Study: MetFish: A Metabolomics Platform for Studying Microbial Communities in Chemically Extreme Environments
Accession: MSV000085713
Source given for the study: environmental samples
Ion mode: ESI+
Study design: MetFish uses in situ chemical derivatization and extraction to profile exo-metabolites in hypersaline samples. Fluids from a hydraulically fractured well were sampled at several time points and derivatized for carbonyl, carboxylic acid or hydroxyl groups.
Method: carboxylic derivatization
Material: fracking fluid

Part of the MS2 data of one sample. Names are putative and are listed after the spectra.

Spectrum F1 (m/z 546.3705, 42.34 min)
strong (>30%): 86.0969 [C5H12N+] 336.1734 [C17H26N3O2S+]
medium (5-30%): 170.0961 [C12H12N+] 171.1039 174.0911 [C11H12NO+] 202.0860 [C12H12NO2+] 234.0579 [C12H12NO2S+] 319.1468 337.1764
weak (<5%): 84.0813 [C5H10N+] 131.0492 146.0961 172.1120 [C12H14N+] 186.0909 546.3705 [C31H52N3O3S+ (precursor)]
Spectrum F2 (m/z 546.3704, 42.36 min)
strong (>30%): 86.0969 [C5H12N+] 336.1734 [C17H26N3O2S+]
medium (5-30%): 170.0960 [C12H12N+] 171.1038 174.0911 [C11H12NO+] 202.0860 [C12H12NO2+] 234.0579 [C12H12NO2S+] 319.1471 [C17H23N2O2S+] 337.1765
weak (<5%): 84.0811 146.0964 172.1119 [C12H14N+] 186.0909 546.3709 [C31H52N3O3S+ (precursor)]
Spectrum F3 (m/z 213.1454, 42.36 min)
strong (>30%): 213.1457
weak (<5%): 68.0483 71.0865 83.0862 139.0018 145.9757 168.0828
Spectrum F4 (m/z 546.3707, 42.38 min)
strong (>30%): 86.0969 [C5H12N+] 336.1735 [C17H26N3O2S+]
medium (5-30%): 170.0960 [C12H12N+] 171.1039 174.0911 [C11H12NO+] 202.0862 [C12H12NO2+] 234.0578 [C12H12NO2S+] 319.1470 [C17H23N2O2S+] 337.1766
weak (<5%): 84.0811 146.0963 172.1119 186.0910 546.3718 [C31H52N3O3S+ (precursor)]
Spectrum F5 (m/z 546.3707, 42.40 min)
strong (>30%): 86.0968 [C5H12N+] 336.1735 [C17H26N3O2S+]
medium (5-30%): 170.0959 [C12H12N+] 171.1040 174.0911 [C11H12NO+] 202.0860 [C12H12NO2+] 234.0579 [C12H12NO2S+] 319.1469 [C17H23N2O2S+] 337.1766
weak (<5%): 84.0812 146.0961 172.1121 186.0914 546.3711 [C31H52N3O3S+ (precursor)]
Spectrum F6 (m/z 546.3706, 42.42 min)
strong (>30%): 86.0969 [C5H12N+] 336.1735 [C17H26N3O2S+]
medium (5-30%): 170.0959 [C12H12N+] 171.1039 174.0911 [C11H12NO+] 202.0860 [C12H12NO2+] 234.0580 [C12H12NO2S+] 319.1468 337.1767
weak (<5%): 84.0812 131.0489 146.0963 172.1120 186.0911 546.3736 [C31H52N3O3S+ (precursor)]
Spectrum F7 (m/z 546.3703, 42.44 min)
strong (>30%): 86.0969 [C5H12N+] 336.1735 [C17H26N3O2S+]
medium (5-30%): 170.0960 [C12H12N+] 171.1041 174.0911 [C11H12NO+] 202.0860 [C12H12NO2+] 234.0580 [C12H12NO2S+] 319.1470 [C17H23N2O2S+] 337.1769
weak (<5%): 84.0812 146.0962 172.1118 546.3715 [C31H52N3O3S+ (precursor)]
Spectrum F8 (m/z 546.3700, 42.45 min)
strong (>30%): 86.0969 [C5H12N+] 336.1735 [C17H26N3O2S+]
medium (5-30%): 170.0961 [C12H12N+] 171.1041 174.0911 [C11H12NO+] 202.0856 [C12H12NO2+] 234.0578 [C12H12NO2S+] 319.1464 337.1767
weak (<5%): 84.0813 [C5H10N+] 146.0959 172.1121 186.0914 546.3727 [C31H52N3O3S+ (precursor)]
Spectrum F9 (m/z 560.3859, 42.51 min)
strong (>30%): 86.0968 [C5H12N+] 322.1578 [C16H24N3O2S+]
medium (5-30%): 84.0812 [C5H10N+] 132.0809 [C9H10N+] 147.0438 [C9H7O2+] 156.0803 [C11H10N+] 157.0883 160.0753 [C10H10NO+] 172.0757 [C11H10NO+] 188.0704 [C11H10NO2+] 220.0423 [C11H10NO2S+] 305.1315 [C16H21N2O2S+] 323.1617
weak (<5%): 131.0492 [C9H7O+] 158.0961 [C11H12N+] 172.0991 341.3510
Spectrum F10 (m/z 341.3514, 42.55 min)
strong (>30%): 296.2943 [C19H38NO+ loss of C2H7N]
medium (5-30%): 297.2975 341.3520 [C21H45N2O+ (precursor)]
weak (<5%): 86.0969 205.0904
Spectrum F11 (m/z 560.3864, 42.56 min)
strong (>30%): 86.0968 [C5H12N+] 322.1578 [C16H24N3O2S+]
medium (5-30%): 84.0812 [C5H10N+] 131.0489 [C9H7O+] 132.0807 [C9H10N+] 147.0439 [C9H7O2+] 156.0805 [C11H10N+] 157.0886 158.0966 [C11H12N+] 160.0755 [C10H10NO+] 172.0756 [C11H10NO+] 188.0705 [C11H10NO2+] 220.0423 [C11H10NO2S+] 305.1312 323.1616
weak (<5%): 57.0706 69.0705 87.1002 341.3529
Spectrum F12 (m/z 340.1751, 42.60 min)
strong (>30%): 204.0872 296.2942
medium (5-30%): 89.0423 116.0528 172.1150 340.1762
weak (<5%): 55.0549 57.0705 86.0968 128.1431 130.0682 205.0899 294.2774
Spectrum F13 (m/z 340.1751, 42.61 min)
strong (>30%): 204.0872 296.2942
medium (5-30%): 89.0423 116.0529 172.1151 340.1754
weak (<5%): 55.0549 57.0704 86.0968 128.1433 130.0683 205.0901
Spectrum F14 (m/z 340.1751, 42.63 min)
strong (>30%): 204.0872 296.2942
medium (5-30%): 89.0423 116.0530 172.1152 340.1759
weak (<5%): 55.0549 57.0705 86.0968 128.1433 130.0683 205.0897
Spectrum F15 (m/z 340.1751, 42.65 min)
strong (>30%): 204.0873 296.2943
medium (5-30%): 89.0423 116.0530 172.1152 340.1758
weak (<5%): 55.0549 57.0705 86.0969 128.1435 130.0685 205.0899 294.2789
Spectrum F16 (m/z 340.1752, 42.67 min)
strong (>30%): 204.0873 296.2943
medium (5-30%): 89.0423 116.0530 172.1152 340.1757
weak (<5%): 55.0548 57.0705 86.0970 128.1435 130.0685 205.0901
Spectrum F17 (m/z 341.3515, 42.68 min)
strong (>30%): 296.2943 [C19H38NO+ loss of C2H7N] 341.3520 [C21H45N2O+ (precursor)]
medium (5-30%): 297.2976
weak (<5%): 86.0968 204.0872 205.0903 206.0827
Spectrum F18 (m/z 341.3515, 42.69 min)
strong (>30%): 296.2943 [C19H38NO+ loss of C2H7N]
medium (5-30%): 297.2975 341.3520 [C21H45N2O+ (precursor)]
weak (<5%): 86.0968 204.0873 205.0905
Spectrum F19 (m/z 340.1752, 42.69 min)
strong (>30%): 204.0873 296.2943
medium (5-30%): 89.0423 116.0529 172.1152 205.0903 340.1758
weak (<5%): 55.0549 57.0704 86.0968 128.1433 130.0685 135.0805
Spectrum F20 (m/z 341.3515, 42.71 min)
strong (>30%): 296.2944 [C19H38NO+ loss of C2H7N] 341.3521 [C21H45N2O+ (precursor)]
medium (5-30%): 297.2976
weak (<5%): 86.0969 204.0874 205.0903 206.0829
Spectrum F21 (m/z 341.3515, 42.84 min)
strong (>30%): 296.2943 [C19H38NO+ loss of C2H7N]
medium (5-30%): 297.2975 341.3520 [C21H45N2O+ (precursor)]
weak (<5%): 86.0968
Spectrum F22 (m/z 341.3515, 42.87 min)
strong (>30%): 296.2943 [C19H38NO+ loss of C2H7N] 341.3520 [C21H45N2O+ (precursor)]
medium (5-30%): 297.2976
weak (<5%): 86.0969

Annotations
F1 (546.3705): C31H52N3O3S+; most likely C31H51N3O3S as [M+H]+. No structure assigned.
Possible structures for C31H51N3O3S [M+H]+ (probability): CCCCCCCCCCCCCC(=O)NCCCCCNS(=O)(=O)c1cccc2c(N(C)C)cccc12 (in silico) 0.21; none of these 0.79
F2 (546.3704): C31H52N3O3S+; most likely C31H51N3O3S as [M+H]+. No structure assigned.
Possible structures for C31H51N3O3S [M+H]+ (probability): CCCCCCCCCCCCCC(=O)NCCCCCNS(=O)(=O)c1cccc2c(N(C)C)cccc12 (in silico) 0.21; none of these 0.79
F3 (213.1454): Unknown.
F4 (546.3707): C31H52N3O3S+; most likely C31H51N3O3S as [M+H]+. No structure assigned. Likely class: Naphthalenes.
Possible structures for C31H51N3O3S [M+H]+ (probability): CCCCCCCCCCCCCC(=O)NCCCCCNS(=O)(=O)c1cccc2c(N(C)C)cccc12 (in silico) 0.21; none of these 0.79
F5 (546.3707): C31H52N3O3S+; most likely C31H51N3O3S as [M+H]+. No structure assigned.
Possible structures for C31H51N3O3S [M+H]+ (probability): CCCCCCCCCCCCCC(=O)NCCCCCNS(=O)(=O)c1cccc2c(N(C)C)cccc12 (in silico) 0.21; none of these 0.79
F6 (546.3706): C31H52N3O3S+; most likely C31H51N3O3S as [M+H]+. No structure assigned.
Possible structures for C31H51N3O3S [M+H]+ (probability): CCCCCCCCCCCCCC(=O)NCCCCCNS(=O)(=O)c1cccc2c(N(C)C)cccc12 (in silico) 0.21; none of these 0.79
F7 (546.3703): C31H52N3O3S+; most likely C31H51N3O3S as [M+H]+. No structure assigned.
Possible structures for C31H51N3O3S [M+H]+ (probability): CCCCCCCCCCCCCC(=O)NCCCCCNS(=O)(=O)c1cccc2c(N(C)C)cccc12 (in silico) 0.21; none of these 0.79
F8 (546.3700): C31H52N3O3S+; most likely C31H51N3O3S as [M+H]+. No structure assigned. Likely class: Naphthalenes.
Possible structures for C31H51N3O3S [M+H]+ (probability): CCCCCCCCCCCCCC(=O)NCCCCCNS(=O)(=O)c1cccc2c(N(C)C)cccc12 (in silico) 0.21; none of these 0.79
F9 (560.3859): C32H54N3O3S+; most likely C32H53N3O3S as [M+H]+. No structure assigned. Likely class: Naphthalenes.
Possible structures for C32H53N3O3S [M+H]+ (probability): CCCCCCCCCCCCCCCC(=O)NCCCCCNS(=O)(=O)c1cccc2c(NC)cccc12 (in silico) 0.20; none of these 0.80
F10 (341.3514): C21H45N2O+; most likely C21H44N2O as [M+H]+. No structure assigned.
Possible structures for C21H44N2O [M+H]+ (probability): N-[3-(dimethylamino)propyl]hexadecanamide, CCCCCCCCCCCCCCCC(=O)NCCCN(C)C 0.61; none of these 0.39
F11 (560.3864): C32H54N3O3S+; most likely C32H53N3O3S as [M+H]+. No structure assigned.
Possible structures for C32H53N3O3S [M+H]+ (probability): CCCCCCCCCCCCCCCC(=O)NCCCCCNS(=O)(=O)c1cccc2c(NC)cccc12 (in silico) 0.20; none of these 0.80
F12 (340.1751): Unassigned.
F13 (340.1751): Unknown.
F14 (340.1751): No annotation.
F15 (340.1751): No confident match or formula.
F16 (340.1752): Unassigned.
F17 (341.3515): C21H45N2O+; most likely C21H44N2O as [M+H]+. No structure assigned.
Possible structures for C21H44N2O [M+H]+ (probability): N-[3-(dimethylamino)propyl]hexadecanamide, CCCCCCCCCCCCCCCC(=O)NCCCN(C)C 0.61; none of these 0.39
F18 (341.3515): C21H45N2O+; most likely C21H44N2O as [M+H]+. No structure assigned.
Possible structures for C21H44N2O [M+H]+ (probability): N-[3-(dimethylamino)propyl]hexadecanamide, CCCCCCCCCCCCCCCC(=O)NCCCN(C)C 0.61; none of these 0.39
F19 (340.1752): No annotation.
F20 (341.3515): C21H45N2O+; most likely C21H44N2O as [M+H]+. No structure assigned.
Possible structures for C21H44N2O [M+H]+ (probability): N-[3-(dimethylamino)propyl]hexadecanamide, CCCCCCCCCCCCCCCC(=O)NCCCN(C)C 0.61; none of these 0.39
F21 (341.3515): C21H45N2O+; most likely C21H44N2O as [M+H]+. No structure assigned.
Possible structures for C21H44N2O [M+H]+ (probability): N-[3-(dimethylamino)propyl]hexadecanamide, CCCCCCCCCCCCCCCC(=O)NCCCN(C)C 0.61; none of these 0.39
F22 (341.3515): C21H45N2O+; most likely C21H44N2O as [M+H]+. No structure assigned. Likely class: Fatty Acyls.
Possible structures for C21H44N2O [M+H]+ (probability): N-[3-(dimethylamino)propyl]hexadecanamide, CCCCCCCCCCCCCCCC(=O)NCCCN(C)C 0.61; none of these 0.39
